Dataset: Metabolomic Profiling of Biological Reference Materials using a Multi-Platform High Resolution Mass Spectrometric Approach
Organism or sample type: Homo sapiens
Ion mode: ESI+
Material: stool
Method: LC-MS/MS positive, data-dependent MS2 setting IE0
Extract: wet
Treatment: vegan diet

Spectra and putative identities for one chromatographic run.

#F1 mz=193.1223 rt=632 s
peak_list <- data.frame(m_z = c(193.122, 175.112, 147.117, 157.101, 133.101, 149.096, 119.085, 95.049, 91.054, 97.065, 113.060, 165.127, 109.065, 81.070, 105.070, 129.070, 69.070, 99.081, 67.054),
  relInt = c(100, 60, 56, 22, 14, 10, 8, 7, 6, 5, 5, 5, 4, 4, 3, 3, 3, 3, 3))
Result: The ion is C12H17O2+.
Assigned peaks: 193.122 C12H17O2+ (precursor); 175.112 C12H15O+; 165.127 C11H17O+; 157.101 C12H13+; 149.096 C10H13O+; 147.117 C11H15+; 133.101 C10H13+; 129.070 C10H9+; 119.085 C9H11+; 113.060 C6H9O2+; 109.065 C7H9O+; 105.070 C8H9+; 99.081 C6H11O+; 97.065 C6H9O+; 95.049 C6H7O+; 91.054 C7H7+; 81.070 C6H9+; 69.070 C5H9+; 67.054 C5H7+

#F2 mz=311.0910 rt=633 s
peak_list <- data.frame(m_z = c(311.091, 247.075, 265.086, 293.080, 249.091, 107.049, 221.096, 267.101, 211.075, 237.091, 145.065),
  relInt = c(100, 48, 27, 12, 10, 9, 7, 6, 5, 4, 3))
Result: The ion is C18H15O5+.
Assigned peaks: 311.091 C18H15O5+ (precursor); 293.080 C18H13O4+; 267.101 C17H15O3+; 265.086 C17H13O3+; 249.091 C17H13O2+; 247.075 C17H11O2+; 237.091 C16H13O2+; 221.096 C16H13O+; 211.075 C14H11O2+; 145.065 C10H9O+; 107.049 C7H7O+

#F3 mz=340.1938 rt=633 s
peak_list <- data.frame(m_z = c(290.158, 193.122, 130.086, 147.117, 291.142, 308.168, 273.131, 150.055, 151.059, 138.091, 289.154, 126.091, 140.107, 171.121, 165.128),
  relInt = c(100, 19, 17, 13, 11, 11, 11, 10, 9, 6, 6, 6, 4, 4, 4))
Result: Formula only (level 4): C18H29NO3S, [M+H]+.
Assigned peaks: 308.168 C17H26NO2S+; 291.142 C17H23O2S+; 290.158 C17H24NOS+; 273.131 C17H21OS+; 193.122 C12H17O2+; 171.121 C10H19S+; 165.128 C11H17O+; 150.055 C8H8NO2+; 147.117 C11H15+; 140.107 C8H14NO+; 138.091 C8H12NO+; 130.086 C6H12NO2+; 126.091 C7H12NO+

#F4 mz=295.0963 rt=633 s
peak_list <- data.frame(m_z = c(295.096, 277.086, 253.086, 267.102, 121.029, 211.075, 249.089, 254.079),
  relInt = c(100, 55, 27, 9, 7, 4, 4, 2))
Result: The ion is C18H15O4+.
Assigned peaks: 295.096 C18H15O4+ (precursor); 277.086 C18H13O3+; 267.102 C17H15O3+; 253.086 C16H13O3+; 211.075 C14H11O2+; 121.029 C7H5O2+

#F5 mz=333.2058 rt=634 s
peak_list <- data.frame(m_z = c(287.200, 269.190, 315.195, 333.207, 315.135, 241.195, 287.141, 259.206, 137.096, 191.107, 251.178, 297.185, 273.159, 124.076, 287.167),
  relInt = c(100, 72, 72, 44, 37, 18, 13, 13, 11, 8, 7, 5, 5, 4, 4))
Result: The ion is C20H29O4+.
Assigned peaks: 333.207 C20H29O4+ (precursor); 315.195 C20H27O3+; 297.185 C20H25O2+; 287.200 C19H27O2+; 269.190 C19H25O+; 259.206 C18H27O+; 251.178 C19H23+; 241.195 C18H25+; 191.107 C12H15O2+; 137.096 C9H13O+

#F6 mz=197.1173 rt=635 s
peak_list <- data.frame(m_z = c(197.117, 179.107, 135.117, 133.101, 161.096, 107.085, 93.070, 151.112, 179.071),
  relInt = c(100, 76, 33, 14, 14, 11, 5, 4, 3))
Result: [M+H]+, C11H16O3, CC12CC(O)CC(C)(C)C1=CC(=O)O2, Loliolide [level 2]. Compound class: Organoheterocyclic compounds / Benzofurans.
Assigned peaks: 197.117 C11H17O3+ (precursor); 179.107 C11H15O2+; 161.096 C11H13O+; 151.112 C10H15O+; 135.117 C10H15+; 133.101 C10H13+; 107.085 C8H11+; 93.070 C7H9+

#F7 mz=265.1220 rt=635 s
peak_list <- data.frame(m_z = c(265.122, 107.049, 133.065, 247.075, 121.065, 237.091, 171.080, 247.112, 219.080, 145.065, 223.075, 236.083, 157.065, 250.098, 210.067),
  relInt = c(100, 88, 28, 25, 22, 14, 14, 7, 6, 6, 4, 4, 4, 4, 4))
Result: The ion is C18H17O2+.
Assigned peaks: 265.122 C18H17O2+ (precursor); 247.112 C18H15O+; 237.091 C16H13O2+; 223.075 C15H11O2+; 219.080 C16H11O+; 171.080 C12H11O+; 157.065 C11H9O+; 145.065 C10H9O+; 133.065 C9H9O+; 121.065 C8H9O+; 107.049 C7H7O+

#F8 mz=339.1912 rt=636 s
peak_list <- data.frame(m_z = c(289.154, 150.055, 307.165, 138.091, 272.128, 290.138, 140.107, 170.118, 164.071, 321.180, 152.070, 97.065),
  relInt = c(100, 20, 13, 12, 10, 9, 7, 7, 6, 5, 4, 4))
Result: Ion formula probably C17H27N2O5+.
Assigned peaks: 321.180 C17H25N2O4+; 307.165 C16H23N2O4+; 290.138 C16H20NO4+; 289.154 C16H21N2O3+; 272.128 C16H18NO3+; 170.118 C9H16NO2+; 164.071 C9H10NO2+; 152.070 C8H10NO2+; 150.055 C8H8NO2+; 140.107 C8H14NO+; 138.091 C8H12NO+; 97.065 C6H9O+

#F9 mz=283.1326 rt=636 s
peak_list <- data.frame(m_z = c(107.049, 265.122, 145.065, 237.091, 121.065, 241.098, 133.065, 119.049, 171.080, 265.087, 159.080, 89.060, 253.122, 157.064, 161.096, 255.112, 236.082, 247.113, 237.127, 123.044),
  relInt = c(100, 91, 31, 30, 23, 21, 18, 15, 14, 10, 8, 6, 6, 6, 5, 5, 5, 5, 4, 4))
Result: Ion C18H19O3+, likely [M+H]+ of C18H18O3; structure open.
Assigned peaks: 265.122 C18H17O2+; 253.122 C17H17O2+; 247.113 C18H15O+; 237.127 C17H17O+; 237.091 C16H13O2+; 171.080 C12H11O+; 161.096 C11H13O+; 159.080 C11H11O+; 157.064 C11H9O+; 145.065 C10H9O+; 133.065 C9H9O+; 123.044 C7H7O2+; 121.065 C8H9O+; 119.049 C8H7O+; 107.049 C7H7O+
Candidates for C18H18O3 [M+H]+, with the chance of each: Oc1ccc(C2Cc3ccc(O)cc3C3COCC23)cc1 6%; Oc1ccc(C2Oc3ccc(O)cc3C3CCCC32)cc1 5%; not listed 89%

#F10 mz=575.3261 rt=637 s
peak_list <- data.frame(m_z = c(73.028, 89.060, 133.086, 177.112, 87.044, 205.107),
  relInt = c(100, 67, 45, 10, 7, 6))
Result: The ion is C25H51O14+. Likely class: Carboxylic acids and derivatives.
Assigned peaks: 205.107 C9H17O5+; 177.112 C8H17O4+; 133.086 C6H13O3+; 89.060 C4H9O2+; 87.044 C4H7O2+; 73.028 C3H5O2+

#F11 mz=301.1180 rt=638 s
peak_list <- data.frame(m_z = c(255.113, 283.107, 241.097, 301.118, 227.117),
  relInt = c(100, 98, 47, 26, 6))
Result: Ion C16H17N2O4+, likely [M+H]+ of C16H16N2O4; structure open.
Assigned peaks: 301.118 C16H17N2O4+ (precursor); 283.107 C16H15N2O3+; 255.113 C15H15N2O2+; 241.097 C14H13N2O2+; 227.117 C14H15N2O+
Candidates for C16H16N2O4 [M+H]+, with the chance of each: C=CC1=C(C)C(=CC2=NC(=O)C(CCC(=O)O)=C2C)NC1=O 10%; not listed 90%

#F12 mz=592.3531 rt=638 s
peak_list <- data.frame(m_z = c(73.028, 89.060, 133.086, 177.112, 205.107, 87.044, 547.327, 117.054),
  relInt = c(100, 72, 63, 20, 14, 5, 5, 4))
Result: Ion C25H54NO14+, likely [M+NH4]+ of C25H50O14; structure open. Likely class: Carboxylic acids and derivatives.
Assigned peaks: 205.107 C9H17O5+; 177.112 C8H17O4+; 133.086 C6H13O3+; 117.054 C5H9O3+; 89.060 C4H9O2+; 87.044 C4H7O2+; 73.028 C3H5O2+
Candidates for C25H50O14 [M+NH4]+, with the chance of each: O=COCCOCCOCCOCCOCCOCCOCCOCCOCCOCCOCCOCCO (in silico) 19%; COC(=O)COCCOCCOCCOCCOCCOCCOCCOCCOCCOCCOCCO 5%; O=C(O)CCOCCOCCOCCOCCOCCOCCOCCOCCOCCOCCOCCO 4%; not listed 72%

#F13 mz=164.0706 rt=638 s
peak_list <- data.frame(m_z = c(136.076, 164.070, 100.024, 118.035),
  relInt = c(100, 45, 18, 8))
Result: The ion is C9H10NO2+.
Assigned peaks: 164.070 C9H10NO2+ (precursor); 136.076 C8H10NO+

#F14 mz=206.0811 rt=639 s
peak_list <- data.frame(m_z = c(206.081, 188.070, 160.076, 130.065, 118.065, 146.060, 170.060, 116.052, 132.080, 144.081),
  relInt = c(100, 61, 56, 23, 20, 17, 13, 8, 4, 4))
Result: Level 2: Indolelactic acid | C11H11NO3 | [M+H]+ | O=C(O)C(O)Cc1c[nH]c2ccccc12. Belongs to Organoheterocyclic compounds / Indoles and derivatives.
Assigned peaks: 206.081 C11H12NO3+ (precursor); 188.070 C11H10NO2+; 170.060 C11H8NO+; 160.076 C10H10NO+; 146.060 C9H8NO+; 144.081 C10H10N+; 132.080 C9H10N+ from *Cc1c[nH]c2ccccc12; 130.065 C9H8N+ indolylmethyl (quinolinium); 118.065 C8H8N+ from *c1c[nH]c2ccccc12

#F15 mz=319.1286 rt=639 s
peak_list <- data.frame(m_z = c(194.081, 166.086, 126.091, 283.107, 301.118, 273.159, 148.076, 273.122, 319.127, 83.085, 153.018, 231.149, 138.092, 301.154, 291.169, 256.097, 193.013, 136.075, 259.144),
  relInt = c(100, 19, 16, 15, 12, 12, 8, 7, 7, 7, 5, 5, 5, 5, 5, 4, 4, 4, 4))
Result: Ion C16H19N2O5+, likely [M+H]+ of C16H18N2O5; structure open.
Assigned peaks: 319.127 C16H19N2O5+ (precursor); 301.118 C16H17N2O4+; 283.107 C16H15N2O3+; 256.097 C15H14NO3+; 231.149 C14H19N2O+; 194.081 C10H12NO3+; 193.013 C9H5O5+; 166.086 C9H12NO2+; 153.018 C7H5O4+; 148.076 C9H10NO+; 138.092 C8H12NO+; 136.075 C8H10NO+; 126.091 C7H12NO+; 83.085 C6H11+

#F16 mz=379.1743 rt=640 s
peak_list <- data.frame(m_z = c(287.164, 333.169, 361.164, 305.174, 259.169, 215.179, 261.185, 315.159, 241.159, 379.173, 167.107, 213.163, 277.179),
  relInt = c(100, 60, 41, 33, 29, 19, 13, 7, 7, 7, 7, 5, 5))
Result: The ion is C20H27O7+.
Assigned peaks: 379.173 C20H27O7+ (precursor); 361.164 C20H25O6+; 333.169 C19H25O5+; 315.159 C19H23O4+; 305.174 C18H25O4+; 287.164 C18H23O3+; 277.179 C17H25O3+; 261.185 C17H25O2+; 259.169 C17H23O2+; 241.159 C17H21O+; 215.179 C16H23+; 213.163 C16H21+; 167.107 C10H15O2+

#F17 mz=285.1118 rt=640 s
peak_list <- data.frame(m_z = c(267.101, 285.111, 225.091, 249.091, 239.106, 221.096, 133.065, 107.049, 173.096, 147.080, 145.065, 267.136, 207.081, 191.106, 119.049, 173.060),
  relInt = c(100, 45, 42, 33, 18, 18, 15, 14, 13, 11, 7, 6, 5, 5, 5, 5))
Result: Ion C17H17O4+, likely [M+H]+ of C17H16O4; structure open.
Assigned peaks: 285.111 C17H17O4+ (precursor); 267.101 C17H15O3+; 249.091 C17H13O2+; 239.106 C16H15O2+; 225.091 C15H13O2+; 221.096 C16H13O+; 207.081 C15H11O+; 173.096 C12H13O+; 173.060 C11H9O2+; 147.080 C10H11O+; 145.065 C10H9O+; 133.065 C9H9O+; 119.049 C8H7O+; 107.049 C7H7O+

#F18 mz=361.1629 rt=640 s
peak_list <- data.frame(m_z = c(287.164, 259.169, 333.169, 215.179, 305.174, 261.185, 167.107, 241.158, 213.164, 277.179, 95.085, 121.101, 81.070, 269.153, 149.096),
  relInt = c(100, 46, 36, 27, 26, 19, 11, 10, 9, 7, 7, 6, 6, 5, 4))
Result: The ion is C20H25O6+.
Assigned peaks: 333.169 C19H25O5+; 305.174 C18H25O4+; 287.164 C18H23O3+; 277.179 C17H25O3+; 269.153 C18H21O2+; 261.185 C17H25O2+; 259.169 C17H23O2+; 241.158 C17H21O+; 215.179 C16H23+; 213.164 C16H21+; 167.107 C10H15O2+; 149.096 C10H13O+; 121.101 C9H13+; 95.085 C7H11+; 81.070 C6H9+
